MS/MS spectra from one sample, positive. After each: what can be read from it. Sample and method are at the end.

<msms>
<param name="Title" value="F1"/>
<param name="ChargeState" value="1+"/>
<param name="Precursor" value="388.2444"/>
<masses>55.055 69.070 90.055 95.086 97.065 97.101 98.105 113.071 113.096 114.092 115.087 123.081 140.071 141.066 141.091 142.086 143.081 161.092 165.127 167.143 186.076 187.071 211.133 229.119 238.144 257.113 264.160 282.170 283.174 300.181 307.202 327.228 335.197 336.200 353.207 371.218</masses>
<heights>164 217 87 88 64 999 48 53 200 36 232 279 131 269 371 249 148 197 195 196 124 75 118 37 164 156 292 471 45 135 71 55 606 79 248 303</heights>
<annotation>"C4H7+" "C5H9+" "C3H8NO2+" "C7H11+" "C6H9O+" "C7H13+" "" "C5H9N2O+" "C7H13O+" "" "C5H11N2O+" "C8H11O+" "C7H10NO2+" "C6H9N2O2+" "C8H13O2+" "C7H12NO2+" "C6H11N2O2+" "C6H13N2O3+" "C11H17O+" "C11H19O+" "C8H12NO4+" "C7H11N2O4+" "C12H19O3+" "" "C13H20NO3+" "C11H17N2O5+" "C15H22NO3+" "C15H24NO4+" "" "C15H26NO5+" "C17H27N2O3+" "C17H31N2O4+" "C18H27N2O4+" "" "C18H29N2O5+" "C18H31N2O6+"</annotation>
</msms>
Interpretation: Likely formula C18H30N2O6 ([M+NH4]+, ion C18H34N3O6+). (p = 0.80). Eluted at 3.2 min.

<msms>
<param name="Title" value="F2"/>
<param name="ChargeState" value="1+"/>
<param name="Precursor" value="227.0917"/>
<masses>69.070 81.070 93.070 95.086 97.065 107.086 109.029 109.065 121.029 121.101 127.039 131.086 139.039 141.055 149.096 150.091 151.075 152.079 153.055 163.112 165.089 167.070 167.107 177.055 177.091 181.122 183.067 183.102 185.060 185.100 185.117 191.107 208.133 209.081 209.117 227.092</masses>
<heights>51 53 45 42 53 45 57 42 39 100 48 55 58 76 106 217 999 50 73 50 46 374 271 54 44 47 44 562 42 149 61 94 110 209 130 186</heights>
<annotation>"C5H9+" "C6H9+" "C7H9+" "C7H11+" "C6H9O+" "C8H11+" "C6H5O2+" "C7H9O+" "" "C9H13+" "C6H7O3+" "C10H11+" "C7H7O3+" "C7H9O3+" "C10H13O+" "" "C9H11O2+" "" "C8H9O3+" "" "" "C9H11O3+" "" "C10H9O3+" "" "" "" "C10H15O3+" "" "" "" "" "" "C11H13O4+" "" "C11H15O5+ (precursor)"</annotation>
</msms>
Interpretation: Likely formula C11H14O5 ([M+H]+, ion C11H15O5+). (p = 0.95). Eluted at 3.2 min.
Candidates for C11H14O5 [M+H]+, with the chance of each: COC1=CC(=O)OC2(C)OCC(C)C(O)=C12, p=0.08; Sarracenin, COC(=O)C1=COC2OC3CC1C2C(C)O3, p=0.03; COC(=O)C1=COC2OC3OC(C)CC2C13, p=0.03; none of these, p=0.86

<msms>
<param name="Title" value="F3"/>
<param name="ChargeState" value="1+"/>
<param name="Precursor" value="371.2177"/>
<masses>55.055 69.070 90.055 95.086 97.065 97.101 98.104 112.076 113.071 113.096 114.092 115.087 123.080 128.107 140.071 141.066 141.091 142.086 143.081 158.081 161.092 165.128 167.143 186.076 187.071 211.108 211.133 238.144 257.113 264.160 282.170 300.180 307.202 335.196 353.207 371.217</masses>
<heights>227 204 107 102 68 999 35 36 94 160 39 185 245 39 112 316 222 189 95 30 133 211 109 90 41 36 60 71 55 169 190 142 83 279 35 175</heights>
<annotation>"C4H7+" "C5H9+" "C3H8NO2+" "C7H11+" "C6H9O+" "C7H13+" "" "" "C5H9N2O+" "C7H13O+" "" "C5H11N2O+" "C8H11O+" "" "C7H10NO2+" "C6H9N2O2+" "C8H13O2+" "C7H12NO2+" "C6H11N2O2+" "" "C6H13N2O3+" "C11H17O+" "C11H19O+" "C8H12NO4+" "C7H11N2O4+" "" "C12H19O3+" "C13H20NO3+" "C11H17N2O5+" "C15H22NO3+" "C15H24NO4+" "C15H26NO5+" "C17H27N2O3+" "C18H27N2O4+" "" "C18H31N2O6+ (precursor)"</annotation>
</msms>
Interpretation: Best ion formula, uncertain: C18H31N2O6+. This ion alone may not settle the call. (p = 0.88). Eluted at 3.2 min.

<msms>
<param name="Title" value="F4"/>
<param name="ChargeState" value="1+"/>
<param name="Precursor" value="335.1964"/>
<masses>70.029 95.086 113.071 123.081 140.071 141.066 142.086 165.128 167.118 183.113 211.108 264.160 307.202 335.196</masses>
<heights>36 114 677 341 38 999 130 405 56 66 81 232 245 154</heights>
<annotation>"" "C7H11+" "C5H9N2O+" "C8H11O+" "" "C6H9N2O2+" "C7H12NO2+" "C11H17O+" "C9H15N2O+" "C9H15N2O2+" "C10H15N2O3+" "C15H22NO3+" "C17H27N2O3+" "C18H27N2O4+ (precursor)"</annotation>
</msms>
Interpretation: Ion formula C18H27N2O4+; adduct and structure open. Class: Carboxylic acids and derivatives. (p = 0.93). Eluted at 3.2 min.

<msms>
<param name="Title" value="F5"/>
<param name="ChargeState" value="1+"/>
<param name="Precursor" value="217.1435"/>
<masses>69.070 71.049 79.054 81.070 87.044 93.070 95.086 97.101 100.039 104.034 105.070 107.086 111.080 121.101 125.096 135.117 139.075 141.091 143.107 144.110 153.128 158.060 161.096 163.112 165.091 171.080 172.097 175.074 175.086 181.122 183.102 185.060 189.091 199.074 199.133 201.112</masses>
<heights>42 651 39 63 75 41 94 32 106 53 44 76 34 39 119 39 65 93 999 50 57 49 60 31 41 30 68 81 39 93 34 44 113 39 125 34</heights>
<annotation>"C5H9+" "C4H7O+" "" "C6H9+" "C4H7O2+" "C7H9+" "C7H11+" "" "" "" "C8H9+" "C8H11+" "" "" "C8H13O+" "" "C8H11O2+" "C8H13O2+" "C8H15O2+" "" "C10H17O+" "" "" "" "C10H13O2+" "" "" "" "" "C11H17O2+" "" "" "" "" "C11H19O3+" ""</annotation>
</msms>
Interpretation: Likely formula C11H20O4 ([M+H]+, ion C11H21O4+). (p = 0.90). Eluted at 3.1 min.

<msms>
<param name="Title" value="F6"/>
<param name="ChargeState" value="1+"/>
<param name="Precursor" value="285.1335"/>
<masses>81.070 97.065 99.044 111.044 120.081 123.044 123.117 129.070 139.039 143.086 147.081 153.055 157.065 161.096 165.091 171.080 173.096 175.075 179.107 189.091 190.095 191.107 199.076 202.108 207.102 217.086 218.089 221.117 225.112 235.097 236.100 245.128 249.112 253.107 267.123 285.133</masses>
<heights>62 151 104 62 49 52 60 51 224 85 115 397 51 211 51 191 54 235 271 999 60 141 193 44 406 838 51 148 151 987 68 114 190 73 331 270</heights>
<annotation>"C6H9+" "C6H9O+" "C5H7O2+" "C6H7O2+" "" "C7H7O2+" "C9H15+" "C10H9+" "C7H7O3+" "C11H11+" "C10H11O+" "C8H9O3+" "C11H9O+" "C11H13O+" "C10H13O2+" "C12H11O+" "C12H13O+" "C11H11O2+" "C11H15O2+" "C12H13O2+" "" "C12H15O2+" "C13H11O2+" "" "C12H15O3+" "C13H13O3+" "" "C13H17O3+" "C12H17O4+" "C13H15O4+" "" "" "C14H17O4+" "C13H17O5+" "C14H19O5+" "C14H21O6+ (precursor)"</annotation>
</msms>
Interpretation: Likely formula C14H20O6 ([M+H]+, ion C14H21O6+). (p = 0.97). Eluted at 3.1 min.

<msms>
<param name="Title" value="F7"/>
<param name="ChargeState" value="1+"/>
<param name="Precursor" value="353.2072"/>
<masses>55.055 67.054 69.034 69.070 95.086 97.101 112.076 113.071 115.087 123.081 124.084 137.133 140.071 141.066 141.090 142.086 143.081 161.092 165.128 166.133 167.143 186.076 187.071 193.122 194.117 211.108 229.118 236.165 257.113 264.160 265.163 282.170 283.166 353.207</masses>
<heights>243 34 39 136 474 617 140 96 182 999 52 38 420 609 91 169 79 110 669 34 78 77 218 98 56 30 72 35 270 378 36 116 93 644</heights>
<annotation>"C4H7+" "" "" "C5H9+" "C7H11+" "C7H13+" "C6H10NO+" "C5H9N2O+" "C5H11N2O+" "C8H11O+" "" "" "C7H10NO2+" "C6H9N2O2+" "C8H13O2+" "C7H12NO2+" "C6H11N2O2+" "C6H13N2O3+" "C11H17O+" "" "C11H19O+" "C8H12NO4+" "C7H11N2O4+" "C12H17O2+" "C11H16NO2+" "" "C10H17N2O4+" "" "C11H17N2O5+" "C15H22NO3+" "" "C15H24NO4+" "C14H23N2O4+" "C18H29N2O5+ (precursor)"</annotation>
</msms>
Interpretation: Ion formula C18H29N2O5+; adduct and structure open. (p = 0.93). Eluted at 3.2 min.

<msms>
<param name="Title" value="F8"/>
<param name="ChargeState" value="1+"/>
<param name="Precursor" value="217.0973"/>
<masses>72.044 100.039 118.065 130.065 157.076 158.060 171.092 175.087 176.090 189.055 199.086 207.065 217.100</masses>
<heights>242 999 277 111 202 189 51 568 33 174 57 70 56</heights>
<annotation>"C3H6NO+" "C4H6NO2+" "C8H8N+" "C9H8N+" "C10H9N2+" "C10H8NO+" "C11H11N2+" "C10H11N2O+" "" "" "C12H11N2O+" "" "C12H13N2O2+ (precursor)"</annotation>
</msms>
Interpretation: Ion formula C12H13N2O2+; adduct and structure open. Class: Indoles and derivatives. (p = 1.00). Eluted at 3.0 min.

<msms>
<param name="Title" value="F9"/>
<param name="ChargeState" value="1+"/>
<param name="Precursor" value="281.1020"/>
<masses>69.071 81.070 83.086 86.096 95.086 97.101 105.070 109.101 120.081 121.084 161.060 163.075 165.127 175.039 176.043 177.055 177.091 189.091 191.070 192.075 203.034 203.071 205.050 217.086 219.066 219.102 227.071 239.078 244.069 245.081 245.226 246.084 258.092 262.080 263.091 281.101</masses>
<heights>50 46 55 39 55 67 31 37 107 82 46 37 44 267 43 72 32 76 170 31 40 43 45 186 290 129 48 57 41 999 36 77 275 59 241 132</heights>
<annotation>"C5H9+" "C6H9+" "C6H11+" "" "C7H11+" "C7H13+" "" "" "" "" "C10H9O2+" "" "C11H17O+" "C10H7O3+" "" "C10H9O3+" "" "C12H13O2+" "C11H11O3+" "" "C11H7O4+" "C12H11O3+" "C11H9O4+" "C13H13O3+" "C12H11O4+" "C13H15O3+" "C14H11O3+" "" "" "C14H13O4+" "" "" "" "" "C14H15O5+" "C14H17O6+ (precursor)"</annotation>
</msms>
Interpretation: Formula C14H16O6 ([M+H]+), rings plus double bonds: 7. No structure assigned. Eluted at 3.0 min.

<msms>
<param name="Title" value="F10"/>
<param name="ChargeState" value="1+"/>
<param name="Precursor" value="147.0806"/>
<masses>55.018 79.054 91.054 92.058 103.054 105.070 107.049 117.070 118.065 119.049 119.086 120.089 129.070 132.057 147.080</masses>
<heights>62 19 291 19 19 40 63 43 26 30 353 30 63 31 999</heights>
<annotation>"C3H3O+" "C6H7+" "C7H7+" "" "C8H7+" "C8H9+" "C7H7O+" "C9H9+" "" "C8H7O+" "C9H11+" "" "C10H9+" "" "C10H11O+ (precursor)"</annotation>
</msms>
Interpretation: Ion formula C10H11O+; adduct and structure open. (p = 1.00). Eluted at 3.0 min.

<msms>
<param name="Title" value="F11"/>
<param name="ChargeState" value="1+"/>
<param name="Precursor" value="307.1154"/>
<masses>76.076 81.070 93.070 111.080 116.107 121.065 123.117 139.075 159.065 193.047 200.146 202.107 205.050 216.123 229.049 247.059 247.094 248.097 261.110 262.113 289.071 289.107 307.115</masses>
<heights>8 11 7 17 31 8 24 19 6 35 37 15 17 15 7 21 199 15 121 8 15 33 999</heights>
<annotation>"" "C6H9+" "" "C7H11O+" "" "C8H9O+" "C9H15+" "C8H11O2+" "" "C8H10NaO4+" "" "" "C11H9O4+" "" "" "" "C12H16NaO4+" "" "C13H18NaO4+" "" "" "" "C14H20NaO6+ (precursor)"</annotation>
</msms>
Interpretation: Likely formula C14H20O6 ([M+Na]+, ion C14H20NaO6+). (p = 0.92). Eluted at 3.1 min.

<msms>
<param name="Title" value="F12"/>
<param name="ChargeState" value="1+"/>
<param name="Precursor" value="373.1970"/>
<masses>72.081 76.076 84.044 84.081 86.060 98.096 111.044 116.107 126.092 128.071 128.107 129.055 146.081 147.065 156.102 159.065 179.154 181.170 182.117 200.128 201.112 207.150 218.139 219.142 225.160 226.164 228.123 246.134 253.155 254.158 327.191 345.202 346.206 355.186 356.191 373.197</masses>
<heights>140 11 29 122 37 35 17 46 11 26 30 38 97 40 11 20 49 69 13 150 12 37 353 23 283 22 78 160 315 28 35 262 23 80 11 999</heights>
<annotation>"C4H10N+" "" "C4H6NO+" "C5H10N+" "C4H8NO+" "C6H12N+" "C6H7O2+" "C6H14NO+" "" "C6H10NO2+" "C7H14NO+" "C6H9O3+" "C6H12NO3+" "C6H11O4+" "" "C7H11O4+" "C11H19N2+" "C11H21N2+" "" "C10H18NO3+" "" "C12H19N2O+" "C10H20NO4+" "" "C12H21N2O2+" "" "C11H18NO4+" "C11H20NO5+" "C13H21N2O3+" "" "C16H27N2O5+" "C16H29N2O6+" "" "C17H27N2O6+" "" "C17H29N2O7+ (precursor)"</annotation>
</msms>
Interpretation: Likely formula C17H28N2O7 ([M+H]+, ion C17H29N2O7+). (p = 0.85). Eluted at 3.1 min.

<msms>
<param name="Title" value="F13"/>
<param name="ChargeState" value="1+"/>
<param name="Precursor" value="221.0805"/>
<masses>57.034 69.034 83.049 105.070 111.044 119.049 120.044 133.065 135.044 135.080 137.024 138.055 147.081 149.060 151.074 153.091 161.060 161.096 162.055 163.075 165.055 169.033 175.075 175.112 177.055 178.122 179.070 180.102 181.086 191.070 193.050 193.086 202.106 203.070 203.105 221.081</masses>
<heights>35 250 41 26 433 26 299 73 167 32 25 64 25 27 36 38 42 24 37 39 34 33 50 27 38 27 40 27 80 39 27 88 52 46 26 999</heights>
<annotation>"C3H5O+" "C4H5O+" "C5H7O+" "C8H9+" "C6H7O2+" "C8H7O+" "" "C9H9O+" "C8H7O2+" "C9H11O+" "C7H5O3+" "" "C10H11O+" "C9H9O2+" "C9H11O2+" "" "C10H9O2+" "" "" "C10H11O2+" "C9H9O3+" "" "C11H11O2+" "" "C10H9O3+" "" "C10H11O3+" "" "" "C11H11O3+" "C10H9O4+" "C11H13O3+" "" "C12H11O3+" "" "C12H13O4+ (precursor)"</annotation>
</msms>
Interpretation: Ion formula C12H13O4+; adduct and structure open. (p = 0.91). Eluted at 3.1 min.

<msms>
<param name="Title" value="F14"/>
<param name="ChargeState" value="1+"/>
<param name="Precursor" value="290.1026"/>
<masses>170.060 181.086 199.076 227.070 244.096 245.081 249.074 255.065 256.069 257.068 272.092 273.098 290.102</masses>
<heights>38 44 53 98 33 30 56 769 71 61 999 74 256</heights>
<annotation>"" "C10H13O3+" "C13H11O2+" "C14H11O3+" "" "" "" "C15H11O4+" "" "" "C15H14NO4+" "" "C15H16NO5+ (precursor)"</annotation>
</msms>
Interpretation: Ion formula C15H16NO5+; adduct and structure open. (p = 1.00). Eluted at 3.2 min.

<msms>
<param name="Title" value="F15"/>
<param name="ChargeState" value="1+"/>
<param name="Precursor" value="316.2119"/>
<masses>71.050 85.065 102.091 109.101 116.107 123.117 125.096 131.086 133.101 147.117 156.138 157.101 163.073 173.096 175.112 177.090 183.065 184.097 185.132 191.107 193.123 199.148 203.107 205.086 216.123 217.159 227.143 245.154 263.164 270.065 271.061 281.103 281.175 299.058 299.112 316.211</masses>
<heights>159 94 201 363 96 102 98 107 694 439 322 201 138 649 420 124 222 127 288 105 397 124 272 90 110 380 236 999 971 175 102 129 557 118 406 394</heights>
<annotation>"C4H7O+" "C5H9O+" "" "C8H13+" "" "C9H15+" "C8H13O+" "C10H11+" "C10H13+" "C11H15+" "C9H18NO+" "C12H13+" "" "C12H13O+" "" "" "" "C9H14NO3+" "C14H17+" "" "" "C15H19+" "C13H15O2+" "" "C10H18NO4+" "C15H21O+" "C16H19O+" "C16H21O2+" "C16H23O3+" "" "" "" "C16H25O4+" "" "" "C16H30NO5+ (precursor)"</annotation>
</msms>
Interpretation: Ion formula C16H30NO5+; adduct and structure open. (p = 0.98). Eluted at 3.2 min.

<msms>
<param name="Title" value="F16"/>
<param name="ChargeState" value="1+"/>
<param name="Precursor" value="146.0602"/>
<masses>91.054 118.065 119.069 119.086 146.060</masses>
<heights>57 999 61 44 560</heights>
<annotation>"C7H7+" "C8H8N+" "" "" "C9H8NO+ (precursor)"</annotation>
</msms>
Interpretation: Ion formula C9H8NO+; adduct and structure open. (p = 1.00). Eluted at 3.1 min.

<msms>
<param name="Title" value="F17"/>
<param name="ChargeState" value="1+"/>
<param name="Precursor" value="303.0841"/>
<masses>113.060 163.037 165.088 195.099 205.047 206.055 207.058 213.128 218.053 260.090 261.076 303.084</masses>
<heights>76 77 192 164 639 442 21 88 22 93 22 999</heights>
<annotation>"C6H9O2+" "C7H8NaO3+" "" "" "C9H10NaO4+" "C9H11NaO4+•" "" "" "" "" "" "C14H16NaO6+ (precursor)"</annotation>
</msms>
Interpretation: Likely formula C14H16O6 ([M+Na]+, ion C14H16NaO6+). (p = 0.96). Eluted at 3.2 min.
Candidates for C14H16O6 [M+Na]+, with the chance of each: COc1cc(C(C)(O)C2OC(=O)C=C2C)oc(=O)c1C (in silico), p=0.14; COC1=CC(=O)OC2(C)C1C1C(OC)=CC(=O)OC12C, p=0.04; none of these, p=0.82

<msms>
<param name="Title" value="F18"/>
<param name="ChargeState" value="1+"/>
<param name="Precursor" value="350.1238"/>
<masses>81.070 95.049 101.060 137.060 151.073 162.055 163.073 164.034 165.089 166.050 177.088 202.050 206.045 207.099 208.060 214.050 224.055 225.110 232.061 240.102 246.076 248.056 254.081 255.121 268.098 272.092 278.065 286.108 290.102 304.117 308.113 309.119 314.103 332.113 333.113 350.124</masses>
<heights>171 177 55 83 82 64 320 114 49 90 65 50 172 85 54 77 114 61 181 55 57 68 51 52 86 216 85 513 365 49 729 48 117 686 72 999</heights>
<annotation>"C6H9+" "C6H7O+" "C5H9O2+" "C8H9O2+" "" "C9H8NO2+" "" "C8H6NO3+" "" "C8H8NO3+" "" "C11H8NO3+" "C10H8NO4+" "" "C10H10NO4+" "C12H8NO3+" "C10H10NO5+" "" "C12H10NO4+" "C15H14NO2+" "C13H12NO4+" "C12H10NO5+" "C15H12NO3+" "" "C16H14NO3+" "C15H14NO4+" "C13H12NO6+" "C16H16NO4+" "C15H16NO5+" "" "C15H18NO6+" "" "C17H16NO5+" "C17H18NO6+" "" "C17H20NO7+ (precursor)"</annotation>
</msms>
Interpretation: Likely formula C17H19NO7 ([M+H]+, ion C17H20NO7+). (p = 0.90). Eluted at 3.0 min.

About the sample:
Mass spectrometer: Q Exactive
Sample: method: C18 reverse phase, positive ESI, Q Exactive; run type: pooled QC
Dataset: Chemical and Genetic Fungal Diversity
